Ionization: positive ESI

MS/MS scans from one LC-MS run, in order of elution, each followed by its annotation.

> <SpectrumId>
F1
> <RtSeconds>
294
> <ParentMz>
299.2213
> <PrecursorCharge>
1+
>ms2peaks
#1 71.086=218 "C5H11+"
#2 89.060=246
#3 95.086=197 "C7H11+"
#4 151.112=246 "C10H15O+ (loss of C7H16O3)"
#5 164.921=224
#6 164.930=212
#7 186.912=265
#8 263.200=417 "C17H27O2+ (loss of 2 H2O)"
#9 281.211=999 "C17H29O3+ (loss of H2O)"
#10 282.214=213
END
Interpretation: Ion C17H31O4+, likely [M+H]+ of C17H30O4; structure open. (p = 0.95)

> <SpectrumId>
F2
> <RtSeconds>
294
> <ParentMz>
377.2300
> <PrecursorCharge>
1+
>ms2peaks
#1 55.055=119 "C4H7+"
#2 85.065=98 "C5H9O+"
#3 97.065=222 "C6H9O+"
#4 99.044=251 "C5H7O2+"
#5 106.951=150
#6 109.102=116 "C8H13+"
#7 111.081=103 "C7H11O+"
#8 131.071=103 "C6H11O3+"
#9 133.102=104 "C10H13+"
#10 377.230=999 "C20H34NaO5+ (precursor)"
END
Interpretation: Ion C20H34NaO5+, likely [M+Na]+ of C20H34O5; structure open. This ion alone may not settle the call. (p = 0.92)

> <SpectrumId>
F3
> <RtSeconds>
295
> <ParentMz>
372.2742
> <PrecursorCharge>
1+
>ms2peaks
#1 81.070=131 "C6H9+"
#2 90.977=343
#3 93.070=160 "C7H9+"
#4 95.085=155 "C7H11+"
#5 121.101=244 "C9H13+"
#6 291.232=223 "C19H31O2+ (loss of CH7NO3)"
#7 301.216=571 "C20H29O2+ (loss of H9NO3)"
#8 319.227=999 "C20H31O3+ (loss of 2 H2O + NH3)"
#9 320.230=234
#10 337.238=393 "C20H33O4+ (loss of H2O + NH3)"
END
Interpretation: Ion C20H38NO5+, likely [M+NH4]+ of C20H34O5; structure open. (p = 0.99)

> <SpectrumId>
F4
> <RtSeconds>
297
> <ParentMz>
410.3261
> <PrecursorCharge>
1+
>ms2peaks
#1 81.070=73 "C6H9+"
#2 95.085=87 "C7H11+"
#3 121.101=70 "C9H13+"
#4 135.117=92 "C10H15+"
#5 161.132=74 "C12H17+"
#6 195.138=62 "C12H19O2+"
#7 215.179=68 "C16H23+ (loss of C8H21NO4)"
#8 339.268=119 "C24H35O+ (loss of H9NO3)"
#9 357.279=999 "C24H37O2+ (loss of 2 H2O + NH3)"
#10 358.282=261
END
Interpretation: The ion is C24H44NO4+. Class: Steroids and steroid derivatives. (p = 1.00)

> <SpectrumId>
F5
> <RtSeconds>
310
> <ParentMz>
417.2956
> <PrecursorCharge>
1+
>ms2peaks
#1 60.045=209 "C2H6NO+"
#2 71.086=147 "C5H11+"
#3 90.977=168
#4 106.050=475 "C3H8NO3+"
#5 116.034=135 "C4H6NO3+"
#6 119.086=164 "C9H11+"
#7 145.061=999 "C5H9N2O3+"
#8 266.247=160 "C17H32NO+ (loss of C4H9NO5)"
#9 284.258=182 "C17H34NO2+ (loss of C4H7NO4)"
#10 312.253=270 "C18H34NO3+ (loss of C3H7NO3)"
END
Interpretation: Ion C21H41N2O6+, likely [M+H]+ of C21H40N2O6; structure open. (p = 0.94).
Candidates for C21H40N2O6 [M+H]+, with the chance of each: CCCCCCCCCCCCCC(O)CC(=O)NCC(=O)NC(CO)C(=O)O (in silico): 0.15 | CC(C)CCCCCCCCCCC(O)CC(=O)NCC(=O)NC(CO)C(=O)O (in silico): 0.06 | something else: 0.79

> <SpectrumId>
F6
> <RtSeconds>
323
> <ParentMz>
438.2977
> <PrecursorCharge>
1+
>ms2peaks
#1 84.081=69 "C5H10N+"
#2 89.060=177
#3 90.977=72
#4 133.086=76
#5 266.284=999 "C18H36N+ (loss of C3H9O6P)"
#6 267.287=182
#7 284.295=399 "C18H38NO+ (loss of C3H7O5P)"
#8 285.298=89
#9 420.287=131
#10 438.298=145 "C21H45NO6P+ (precursor)"
END
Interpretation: [M+H]+ of C21H44NO6P. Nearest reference: LPE O-16:1; the fit is partial.

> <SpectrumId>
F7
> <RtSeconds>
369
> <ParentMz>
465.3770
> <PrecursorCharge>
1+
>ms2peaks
#1 57.070=337 "C4H9+"
#2 64.978=85
#3 69.070=85 "C5H9+"
#4 71.086=369 "C5H11+"
#5 85.101=177 "C6H13+"
#6 89.060=999
#7 133.086=382
#8 177.112=135
#9 194.935=74
#10 283.175=67 "C12H27O7+ (loss of C13H26)"
END
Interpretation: Ion C25H53O7+, likely [M+H]+ of C25H52O7; structure open. (p = 0.94).
Candidates for C25H52O7 [M+H]+, with the chance of each: CCCCCCCCCCCCCOCCOCCOCCOCCOCCOCCO: 0.30 | CC(C)CCCCCCCCCCOCCOCCOCCOCCOCCOCCO: 0.12 | something else: 0.58

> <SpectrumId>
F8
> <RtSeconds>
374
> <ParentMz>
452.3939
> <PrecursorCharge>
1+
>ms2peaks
#1 57.070=606 "C4H9+"
#2 71.086=763 "C5H11+"
#3 85.101=448 "C6H13+"
#4 89.060=999
#5 103.039=772 "C4H7O3+"
#6 103.075=284 "C5H11O2+"
#7 133.086=846
#8 207.123=254 "C9H19O5+"
#9 239.149=398 "C10H23O6+"
#10 385.178=698
END
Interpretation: Ion C24H54NO6+, likely [M+NH4]+ of C24H50O6; structure open. (p = 0.92).
Candidates for C24H50O6 [M+NH4]+, with the chance of each: CCCCCCCCCCCCCCOCCOCCOCCOCCOCCO: 0.49 | something else: 0.51

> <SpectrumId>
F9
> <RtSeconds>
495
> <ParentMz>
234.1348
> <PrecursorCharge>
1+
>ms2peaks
#1 107.061=149 "C6H7N2+ (loss of C5H9N3O)"
#2 124.087=755 "C6H10N3+ (loss of C5H6N2O)"
#3 125.071=73 "C6H9N2O+ (loss of C5H7N3)"
#4 134.072=68 "C7H8N3+ (loss of C4H8N2O)"
#5 148.087=122 "C8H10N3+ (loss of C3H6N2O)"
#6 175.098=104 "C9H11N4+ (loss of C2H5NO)"
#7 192.125=679 "C9H14N5+ (loss of C2H2O)"
#8 216.125=68 "C11H14N5+ (loss of H2O)"
#9 217.108=305 "C11H13N4O+ (loss of NH3)"
#10 234.135=999 "C11H16N5O+ (precursor)"
END
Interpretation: The ion is C11H16N5O+. (p = 0.99)
